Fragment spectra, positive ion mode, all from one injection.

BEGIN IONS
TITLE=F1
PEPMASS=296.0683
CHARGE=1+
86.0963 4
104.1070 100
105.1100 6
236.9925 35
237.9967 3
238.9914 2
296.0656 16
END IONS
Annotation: C8H20NO6P, seen as [M+K]+; assigned to Glycero-3-phosphocholine, C[N+](C)(C)CCOP(=O)([O-])OCC(O)CO. Confidence 0.95. RT = 2.3 min.
Structure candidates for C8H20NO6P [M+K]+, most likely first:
- Glycero-3-phosphocholine, C[N+](C)(C)CCOP(=O)([O-])OCC(O)CO, p=0.95
- not listed, p=0.05
Annotated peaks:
- 86.0963 C5H12N+
- 104.1070 C5H14NO+ choline
- 236.9925 C5H11KO6P+ from *CCOP(=O)([O-])OCC(O)CO
- 296.0656 C8H20KNO6P+ precursor

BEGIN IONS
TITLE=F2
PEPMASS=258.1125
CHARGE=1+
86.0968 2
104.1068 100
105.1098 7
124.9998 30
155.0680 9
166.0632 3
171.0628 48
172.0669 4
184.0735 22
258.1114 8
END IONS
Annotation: The ion is C8H21NO6P+. Confidence 0.95. RT = 2.4 min.
Annotated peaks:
- 104.1068 C5H14NO+
- 124.9998 C2H6O4P+
- 184.0735 C5H15NO4P+ (loss of C3H6O2)
- 258.1114 C8H21NO6P+ precursor

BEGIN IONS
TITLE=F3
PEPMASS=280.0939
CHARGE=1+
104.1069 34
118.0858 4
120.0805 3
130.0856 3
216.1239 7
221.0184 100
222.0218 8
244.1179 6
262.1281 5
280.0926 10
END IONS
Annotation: C8H20NO6P, seen as [M+Na]+; assigned to Glycero-3-phosphocholine, C[N+](C)(C)CCOP(=O)([O-])OCC(O)CO. Confidence 0.93. RT = 2.5 min.
Structure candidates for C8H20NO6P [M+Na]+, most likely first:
- Glycero-3-phosphocholine, C[N+](C)(C)CCOP(=O)([O-])OCC(O)CO, p=0.93
- not listed, p=0.07
Annotated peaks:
- 104.1069 C5H14NO+ choline
- 118.0858 C5H12NO2+
- 221.0184 C5H11NaO6P+ from *CCOP(=O)([O-])OCC(O)CO
- 280.0926 C8H20NNaO6P+ precursor

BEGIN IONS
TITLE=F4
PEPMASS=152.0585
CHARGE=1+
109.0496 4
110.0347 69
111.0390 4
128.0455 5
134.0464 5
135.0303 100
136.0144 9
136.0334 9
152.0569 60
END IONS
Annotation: The ion is C5H6N5O+. Confidence 1.00. RT = 2.7 min.
Annotated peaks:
- 110.0347 C4H4N3O+ (loss of CH2N2)
- 134.0464 C5H4N5+ (loss of H2O)
- 135.0303 C5H3N4O+ (loss of NH3)
- 152.0569 C5H6N5O+ precursor

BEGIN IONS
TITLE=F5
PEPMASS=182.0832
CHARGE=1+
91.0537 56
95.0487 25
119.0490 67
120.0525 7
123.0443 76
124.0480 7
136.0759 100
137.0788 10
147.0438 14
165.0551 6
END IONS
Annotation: C9H11NO3, seen as [M+H]+; assigned to Tyrosine, NC(Cc1ccc(O)cc1)C(=O)O. Confidence 0.91. RT = 2.8 min.
Structure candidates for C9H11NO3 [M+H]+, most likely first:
- Tyrosine, NC(Cc1ccc(O)cc1)C(=O)O, p=0.91
- not listed, p=0.09
Annotated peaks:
- 91.0537 C7H7+ benzyl/tropylium
- 95.0487 C6H7O+ from *c1ccc(O)cc1
- 119.0490 C8H7O+ (loss of CH5NO2)
- 123.0443 C7H7O2+ (loss of C2H5NO)
- 136.0759 C8H10NO+ tyrosine immonium
- 147.0438 C9H7O2+ (loss of H2O + NH3)
- 165.0551 C9H9O3+ (loss of NH3)

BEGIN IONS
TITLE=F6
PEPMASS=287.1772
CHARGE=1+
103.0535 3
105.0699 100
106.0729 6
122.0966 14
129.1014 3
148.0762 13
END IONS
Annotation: The ion is C17H23N2O2+. Confidence 0.99. RT = 6.0 min.
Annotated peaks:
- 105.0699 C8H9+
- 122.0966 C8H12N+
- 148.0762 C9H10NO+

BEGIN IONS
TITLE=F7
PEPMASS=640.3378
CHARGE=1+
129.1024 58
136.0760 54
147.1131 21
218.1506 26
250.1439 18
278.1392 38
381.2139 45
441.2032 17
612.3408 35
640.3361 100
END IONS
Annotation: Likely formula C33H45N5O8 ([M+H]+, ion C33H46N5O8+). Likely class: Peptidomimetics. Confidence 1.00. RT = 10.9 min.
Structure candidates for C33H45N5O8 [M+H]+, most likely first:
- CC(C)CC1OC(=O)C(CCCCN)NC(=O)C(C)NC(=O)C(Cc2ccc(O)cc2)NC(=O)C(Cc2ccc(O)cc2)NC1=O (in silico), p=0.23
- not listed, p=0.77
Annotated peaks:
- 129.1024 C6H13N2O+
- 136.0760 C8H10NO+
- 147.1131 C6H15N2O2+
- 218.1506 C9H20N3O3+
- 250.1439 C14H20NO3+
- 381.2139 C18H29N4O5+
- 441.2032 C24H29N2O6+
- 612.3408 C32H46N5O7+ (loss of CO)
- 640.3361 C33H46N5O8+ precursor

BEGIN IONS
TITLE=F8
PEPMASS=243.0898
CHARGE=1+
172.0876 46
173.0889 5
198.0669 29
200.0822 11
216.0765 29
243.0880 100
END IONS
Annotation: C12H10N4O2, seen as [M+H]+; assigned to lumichrome, Cc1cc2nc3[nH]c(=O)[nH]c(=O)c3nc2cc1C. Confidence 0.94. RT = 14.3 min.
Structure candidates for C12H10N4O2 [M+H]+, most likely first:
- lumichrome, Cc1cc2nc3[nH]c(=O)[nH]c(=O)c3nc2cc1C, p=0.94
- not listed, p=0.06
Annotated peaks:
- 172.0876 C10H10N3+ (loss of C2HNO2)
- 198.0669 C11H8N3O+ (loss of CH3NO)
- 200.0822 C11H10N3O+ (loss of HNCO)
- 216.0765 C11H10N3O2+ (loss of HCN)
- 243.0880 C12H11N4O2+ precursor

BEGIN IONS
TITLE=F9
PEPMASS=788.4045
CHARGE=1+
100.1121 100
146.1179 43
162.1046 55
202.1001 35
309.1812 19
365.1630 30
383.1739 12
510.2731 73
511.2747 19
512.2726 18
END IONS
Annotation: Likely formula C40H58ClN5O9 ([M+H]+, ion C40H59ClN5O9+). Likely class: Peptidomimetics. Confidence 0.92. RT = 15.0 min.
Structure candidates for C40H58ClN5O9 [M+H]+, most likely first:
- Microginin KR787, CC(C)CC(C(=O)N1CCCC1C(=O)NC(Cc1ccc(O)cc1)C(=O)O)N(C)C(=O)C(Cc1ccc(O)cc1)NC(=O)C(O)C(N)CCCCCCCCl, p=0.13
- Microginin GH787, CCC(C)C(C(=O)N1CCCC1C(=O)NC(Cc1ccc(O)cc1)C(=O)O)N(C)C(=O)C(Cc1ccc(O)cc1)NC(=O)C(O)C(N)CCCCCCCCl, p=0.10
- not listed, p=0.77
Annotated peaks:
- 100.1121 C6H14N+
- 146.1179 C7H16NO2+
- 162.1046 C8H17ClN+
- 202.1001 C10H17ClNO+
- 309.1812 C16H25N2O4+
- 365.1630 C19H26ClN2O3+

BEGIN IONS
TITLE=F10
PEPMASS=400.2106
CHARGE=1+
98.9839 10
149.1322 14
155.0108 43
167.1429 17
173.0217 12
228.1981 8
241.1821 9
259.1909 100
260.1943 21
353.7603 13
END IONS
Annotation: The ion is C16H35NO8P+. Confidence 0.92. RT = 15.6 min.
Annotated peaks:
- 98.9839 H4O4P+
- 149.1322 C11H17+
- 155.0108 C3H8O5P+
- 167.1429 C11H19O+
- 173.0217 C3H10O6P+
- 259.1909 C14H27O4+

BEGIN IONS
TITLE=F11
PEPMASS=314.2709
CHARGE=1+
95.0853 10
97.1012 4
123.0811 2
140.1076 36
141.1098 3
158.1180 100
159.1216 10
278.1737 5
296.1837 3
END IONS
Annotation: The ion is C18H36NO3+. Confidence 1.00. RT = 16.0 min.
Annotated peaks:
- 95.0853 C7H11+
- 97.1012 C7H13+
- 140.1076 C8H14NO+
- 158.1180 C8H16NO2+

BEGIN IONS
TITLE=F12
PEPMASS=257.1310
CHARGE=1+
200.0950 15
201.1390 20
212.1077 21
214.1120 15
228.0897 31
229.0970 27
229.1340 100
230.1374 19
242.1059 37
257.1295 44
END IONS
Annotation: The ion is C15H17N2O2+. Confidence 1.00. RT = 17.2 min.
Annotated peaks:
- 200.0950 C12H12N2O+•
- 201.1390 C13H17N2+ (loss of C2O2)
- 212.1077 C14H14NO+ (loss of CH3NO)
- 228.0897 C13H12N2O2+•
- 229.0970 C13H13N2O2+ (loss of C2H4)
- 229.1340 C14H17N2O+ (loss of CO)
- 242.1059 C14H14N2O2+•
- 257.1295 C15H17N2O2+ precursor

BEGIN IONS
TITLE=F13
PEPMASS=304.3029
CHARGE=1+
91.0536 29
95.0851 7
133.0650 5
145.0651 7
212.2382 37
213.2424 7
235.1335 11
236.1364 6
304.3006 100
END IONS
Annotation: [M]+ of C21H38N: Benzododecinium, CCCCCCCCCCCC[N+](C)(C)Cc1ccccc1, or an isomer much like it. Confidence 0.92. RT = 18.6 min.
Structure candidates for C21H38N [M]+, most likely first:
- Benzododecinium, CCCCCCCCCCCC[N+](C)(C)Cc1ccccc1, p=0.92
- not listed, p=0.08
Annotated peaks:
- 91.0536 C7H7+
- 95.0851 C7H11+
- 212.2382 C14H30N+ (loss of C7H8)
- 304.3006 C21H38N+ precursor

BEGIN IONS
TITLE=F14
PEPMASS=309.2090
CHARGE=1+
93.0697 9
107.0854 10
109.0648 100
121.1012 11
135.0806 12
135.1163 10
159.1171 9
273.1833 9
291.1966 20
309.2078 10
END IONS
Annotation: The ion is C18H29O4+. Confidence 0.98. RT = 18.9 min.
Annotated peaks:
- 93.0697 C7H9+
- 107.0854 C8H11+
- 109.0648 C7H9O+
- 121.1012 C9H13+
- 135.0806 C9H11O+
- 135.1163 C10H15+
- 159.1171 C12H15+
- 291.1966 C18H27O3+ (loss of H2O)
- 309.2078 C18H29O4+ precursor

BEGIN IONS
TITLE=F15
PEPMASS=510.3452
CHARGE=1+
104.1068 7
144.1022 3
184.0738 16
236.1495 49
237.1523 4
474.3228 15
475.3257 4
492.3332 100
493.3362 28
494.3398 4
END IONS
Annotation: Likely formula C28H47NO7 ([M+H]+, ion C28H48NO7+). Confidence 0.75. RT = 20.4 min.
Annotated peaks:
- 104.1068 C5H14NO+
- 184.0738 C9H12O4+•
- 236.1495 C10H22NO5+
- 474.3228 C28H44NO5+ (loss of 2 H2O)
- 492.3332 C28H46NO6+ (loss of H2O)

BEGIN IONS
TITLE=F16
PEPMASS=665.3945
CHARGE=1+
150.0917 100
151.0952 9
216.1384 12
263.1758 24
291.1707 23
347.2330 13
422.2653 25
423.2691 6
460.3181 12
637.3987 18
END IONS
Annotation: Likely formula C37H52N4O7 ([M+H]+, ion C37H53N4O7+). Confidence 0.98. RT = 21.8 min.
Annotated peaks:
- 150.0917 C9H12NO+
- 216.1384 C14H18NO+
- 263.1758 C15H23N2O2+
- 291.1707 C16H23N2O3+
- 347.2330 C20H31N2O3+
- 422.2653 C22H36N3O5+
- 460.3181 C26H42N3O4+
- 637.3987 C36H53N4O6+ (loss of CO)

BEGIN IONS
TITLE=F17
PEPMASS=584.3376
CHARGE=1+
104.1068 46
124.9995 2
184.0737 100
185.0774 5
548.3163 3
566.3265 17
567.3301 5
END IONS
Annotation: Likely formula C30H50NO8P ([M+H]+, ion C30H51NO8P+). Likely class: Glycerophospholipids. Confidence 0.94. RT = 21.8 min.
Annotated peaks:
- 104.1068 C5H14NO+
- 184.0737 C5H15NO4P+
- 566.3265 C30H49NO7P+ (loss of H2O)

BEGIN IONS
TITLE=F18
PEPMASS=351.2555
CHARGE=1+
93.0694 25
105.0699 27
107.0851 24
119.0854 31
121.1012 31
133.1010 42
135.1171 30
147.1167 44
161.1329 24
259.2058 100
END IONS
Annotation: The ion is C21H35O4+. Confidence 1.00. RT = 21.9 min.
Annotated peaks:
- 93.0694 C7H9+
- 105.0699 C8H9+
- 107.0851 C8H11+
- 119.0854 C9H11+
- 121.1012 C9H13+
- 133.1010 C10H13+
- 135.1171 C10H15+
- 147.1167 C11H15+
- 161.1329 C12H17+
- 259.2058 C18H27O+ (loss of C3H8O3)

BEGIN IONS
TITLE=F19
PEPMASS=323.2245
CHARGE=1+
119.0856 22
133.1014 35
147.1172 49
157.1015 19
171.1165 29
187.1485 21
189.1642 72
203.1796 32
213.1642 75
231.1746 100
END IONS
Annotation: The ion is C19H31O4+. Confidence 1.00. RT = 22.2 min.
Annotated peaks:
- 119.0856 C9H11+
- 133.1014 C10H13+
- 147.1172 C11H15+
- 157.1015 C12H13+
- 171.1165 C13H15+
- 187.1485 C14H19+
- 189.1642 C14H21+
- 203.1796 C15H23+
- 213.1642 C16H21+
- 231.1746 C16H23O+ (loss of C3H8O3)

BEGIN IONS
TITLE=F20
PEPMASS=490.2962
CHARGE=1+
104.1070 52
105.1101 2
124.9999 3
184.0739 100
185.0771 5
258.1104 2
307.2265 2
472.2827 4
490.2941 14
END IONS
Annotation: LPC 16:3, C24H44NO7P, [M+H]+; lysophosphatidylcholine by its class-specific fragments. The chain is known only by its carbons and double bonds. RT = 22.3 min.
Annotated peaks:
- 104.1070 C5H14NO+
- 184.0739 C5H15NO4P+
- 472.2827 C24H43NO6P+ (loss of H2O)
- 490.2941 C24H45NO7P+ precursor

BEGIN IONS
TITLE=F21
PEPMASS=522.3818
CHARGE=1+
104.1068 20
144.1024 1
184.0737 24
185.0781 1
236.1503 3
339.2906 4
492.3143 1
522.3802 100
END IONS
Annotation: Level 3: LDGTS 20:4 | C30H51NO6 | [M+H]+. RT = 22.5 min.
Annotated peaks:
- 144.1024 C7H14NO2+
- 236.1503 C10H22NO5+
- 339.2906 C21H39O3+
- 522.3802 C30H52NO6+ precursor

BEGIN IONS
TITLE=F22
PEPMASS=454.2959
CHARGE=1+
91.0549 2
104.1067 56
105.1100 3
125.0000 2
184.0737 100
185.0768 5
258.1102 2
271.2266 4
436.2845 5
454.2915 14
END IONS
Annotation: Lipid: LPC 13:0 (C21H44NO7P, [M+H]+). Branching and the place of the chain on the backbone are not determined. RT = 22.8 min.
Annotated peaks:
- 104.1067 C5H14NO+
- 184.0737 C5H15NO4P+
- 271.2266 C16H31O3+
- 454.2915 C21H45NO7P+ precursor

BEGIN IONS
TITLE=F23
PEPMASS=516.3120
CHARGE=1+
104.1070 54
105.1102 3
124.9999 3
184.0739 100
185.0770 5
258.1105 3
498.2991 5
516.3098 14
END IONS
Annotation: Level 3: LPC 18:4 | C26H46NO7P | [M+H]+. RT = 23.1 min.
Annotated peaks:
- 104.1070 C5H14NO+
- 184.0739 C5H15NO4P+
- 498.2991 C26H45NO6P+ (loss of H2O)
- 516.3098 C26H47NO7P+ precursor

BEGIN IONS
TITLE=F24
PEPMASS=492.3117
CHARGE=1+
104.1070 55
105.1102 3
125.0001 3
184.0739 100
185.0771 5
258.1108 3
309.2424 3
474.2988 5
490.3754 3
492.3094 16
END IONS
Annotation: Fragments are those of a lysophosphatidylcholine. Mass fits LPC 16:2, C24H46NO7P, as [M+H]+. RT = 23.1 min.
Annotated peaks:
- 104.1070 C5H14NO+
- 184.0739 C5H15NO4P+
- 474.2988 C24H45NO6P+ (loss of H2O)
- 492.3094 C24H47NO7P+ precursor

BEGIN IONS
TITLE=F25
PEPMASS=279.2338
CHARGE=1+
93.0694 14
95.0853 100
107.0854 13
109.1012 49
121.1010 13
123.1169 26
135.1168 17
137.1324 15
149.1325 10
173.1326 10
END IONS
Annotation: [M+H]+ of C18H30O2. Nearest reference: FA 18:3; the fit is partial. Double-bond position and branching are not determined. RT = 23.3 min.
Annotated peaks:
- 93.0694 C7H9+
- 95.0853 C7H11+
- 107.0854 C8H11+
- 109.1012 C8H13+
- 121.1010 C9H13+
- 123.1169 C9H15+
- 135.1168 C10H15+
- 137.1324 C10H17+
- 149.1325 C11H17+

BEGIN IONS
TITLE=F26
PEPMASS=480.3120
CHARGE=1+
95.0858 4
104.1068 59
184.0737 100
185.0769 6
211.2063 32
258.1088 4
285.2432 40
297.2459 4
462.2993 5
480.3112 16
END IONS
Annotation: [M+H]+ of LPC 15:1, C23H46NO7P (rule-based lipid annotation). RT = 23.4 min.
Annotated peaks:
- 95.0858 C7H11+
- 104.1068 C5H14NO+
- 184.0737 C5H15NO4P+
- 211.2063 C14H27O+
- 285.2432 C17H33O3+
- 462.2993 C23H45NO6P+ (loss of H2O)
- 480.3112 C23H47NO7P+ precursor

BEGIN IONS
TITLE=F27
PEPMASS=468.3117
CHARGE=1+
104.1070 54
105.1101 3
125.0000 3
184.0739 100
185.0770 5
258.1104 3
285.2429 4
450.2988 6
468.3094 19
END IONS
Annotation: lysophosphatidylcholine; LPC 14:0; C22H46NO7P; [M+H]+. RT = 23.5 min.
Annotated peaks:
- 104.1070 C5H14NO+
- 184.0739 C5H15NO4P+
- 285.2429 C17H33O3+
- 450.2988 C22H45NO6P+ (loss of H2O)
- 468.3094 C22H47NO7P+ precursor

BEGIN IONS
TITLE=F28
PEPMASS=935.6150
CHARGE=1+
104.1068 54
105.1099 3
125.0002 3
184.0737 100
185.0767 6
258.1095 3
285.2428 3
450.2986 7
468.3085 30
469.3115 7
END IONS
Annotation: The ion is C44H93N2O14P2+. Confidence 0.98. RT = 23.5 min.
Annotated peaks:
- 104.1068 C5H14NO+
- 184.0737 C5H15NO4P+
- 468.3085 C22H47NO7P+

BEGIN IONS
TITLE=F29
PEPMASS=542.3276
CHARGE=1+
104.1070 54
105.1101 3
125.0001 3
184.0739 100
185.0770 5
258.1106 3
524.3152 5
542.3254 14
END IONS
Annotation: LPC 20:5, C28H48NO7P, [M+H]+; lysophosphatidylcholine by its class-specific fragments. RT = 23.7 min.
Annotated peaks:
- 104.1070 C5H14NO+
- 184.0739 C5H15NO4P+
- 524.3152 C28H47NO6P+ (loss of H2O)
- 542.3254 C28H49NO7P+ precursor

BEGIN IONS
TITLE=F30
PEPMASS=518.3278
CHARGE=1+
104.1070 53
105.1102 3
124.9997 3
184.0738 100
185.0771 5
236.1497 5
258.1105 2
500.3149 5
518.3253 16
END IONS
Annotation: Fragments are those of a lysophosphatidylcholine. Mass fits LPC 18:3, C26H48NO7P, as [M+H]+. RT = 23.8 min.
Annotated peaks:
- 104.1070 C5H14NO+
- 184.0738 C5H15NO4P+
- 500.3149 C26H47NO6P+ (loss of H2O)
- 518.3253 C26H49NO7P+ precursor

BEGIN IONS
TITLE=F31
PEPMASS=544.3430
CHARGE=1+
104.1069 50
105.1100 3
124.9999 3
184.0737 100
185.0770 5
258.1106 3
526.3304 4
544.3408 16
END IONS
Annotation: Lipid: LPC 20:4 (C28H50NO7P, [M+H]+). RT = 24.2 min.
Annotated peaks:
- 104.1069 C5H14NO+
- 184.0737 C5H15NO4P+
- 526.3304 C28H49NO6P+ (loss of H2O)
- 544.3408 C28H51NO7P+ precursor

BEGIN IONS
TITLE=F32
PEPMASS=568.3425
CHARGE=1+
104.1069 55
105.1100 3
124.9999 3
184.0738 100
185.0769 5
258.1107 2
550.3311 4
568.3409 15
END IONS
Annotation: Lipid: LPC 22:6 (C30H50NO7P, [M+H]+). Double-bond position and branching are not determined. RT = 24.2 min.
Annotated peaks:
- 104.1069 C5H14NO+
- 184.0738 C5H15NO4P+
- 550.3311 C30H49NO6P+ (loss of H2O)
- 568.3409 C30H51NO7P+ precursor

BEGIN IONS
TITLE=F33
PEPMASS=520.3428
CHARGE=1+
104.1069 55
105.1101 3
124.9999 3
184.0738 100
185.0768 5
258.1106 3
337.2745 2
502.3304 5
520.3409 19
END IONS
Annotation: Lipid: LPC 18:2 (C26H50NO7P, [M+H]+). RT = 24.3 min.
Annotated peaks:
- 104.1069 C5H14NO+
- 184.0738 C5H15NO4P+
- 502.3304 C26H49NO6P+ (loss of H2O)
- 520.3409 C26H51NO7P+ precursor

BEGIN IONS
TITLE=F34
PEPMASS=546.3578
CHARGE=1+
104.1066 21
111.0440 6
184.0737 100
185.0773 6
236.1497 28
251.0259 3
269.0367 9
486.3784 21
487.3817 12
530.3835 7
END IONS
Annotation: LPC 20:3, C28H52NO7P, [M+H]+; lysophosphatidylcholine by its class-specific fragments. RT = 24.6 min.
Annotated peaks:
- 104.1066 C5H14NO+
- 111.0440 C6H7O2+
- 184.0737 C5H15NO4P+

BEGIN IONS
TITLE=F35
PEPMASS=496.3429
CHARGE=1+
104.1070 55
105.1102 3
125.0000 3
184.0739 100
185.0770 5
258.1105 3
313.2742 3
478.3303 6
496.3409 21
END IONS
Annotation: Lipid: LPC 16:0 (C24H50NO7P, [M+H]+). The spectrum gives chain length, not branching or attachment site. RT = 24.7 min.
Annotated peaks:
- 104.1070 C5H14NO+
- 184.0739 C5H15NO4P+
- 478.3303 C24H49NO6P+ (loss of H2O)
- 496.3409 C24H51NO7P+ precursor

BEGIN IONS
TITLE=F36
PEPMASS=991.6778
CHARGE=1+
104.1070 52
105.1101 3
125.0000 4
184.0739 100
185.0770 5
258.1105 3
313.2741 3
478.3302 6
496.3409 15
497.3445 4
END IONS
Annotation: The ion is C48H101N2O14P2+. Confidence 0.98. RT = 24.7 min.
Annotated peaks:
- 104.1070 C5H14NO+
- 184.0739 C5H15NO4P+

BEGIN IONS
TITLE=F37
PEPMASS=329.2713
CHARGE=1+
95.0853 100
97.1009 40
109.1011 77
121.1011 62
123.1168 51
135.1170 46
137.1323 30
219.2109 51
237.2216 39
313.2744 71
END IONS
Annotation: Likely formula C19H36O4 ([M+H]+, ion C19H37O4+). Confidence 0.91. RT = 24.8 min.
Annotated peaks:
- 95.0853 C7H11+
- 97.1009 C7H13+
- 109.1011 C8H13+
- 121.1011 C9H13+
- 123.1168 C9H15+
- 135.1170 C10H15+
- 137.1323 C10H17+
- 219.2109 C16H27+
- 237.2216 C16H29O+ (loss of C3H8O3)

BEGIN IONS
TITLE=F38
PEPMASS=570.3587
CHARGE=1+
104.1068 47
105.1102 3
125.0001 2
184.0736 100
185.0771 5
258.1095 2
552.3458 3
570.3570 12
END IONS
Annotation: Level 3: LPC 22:5 | C30H52NO7P | [M+H]+. RT = 24.9 min.
Annotated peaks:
- 104.1068 C5H14NO+
- 184.0736 C5H15NO4P+
- 570.3570 C30H53NO7P+ precursor

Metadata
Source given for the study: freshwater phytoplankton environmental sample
Mass spectrometer: impact
Sample metadata: extract: 75% methanol in water; setting: eutrophic fishpond; method: C18 reversed-phase, ESI positive, Bruker Impact HD QTOF; material: plankton net biomass from pond surface water
Project: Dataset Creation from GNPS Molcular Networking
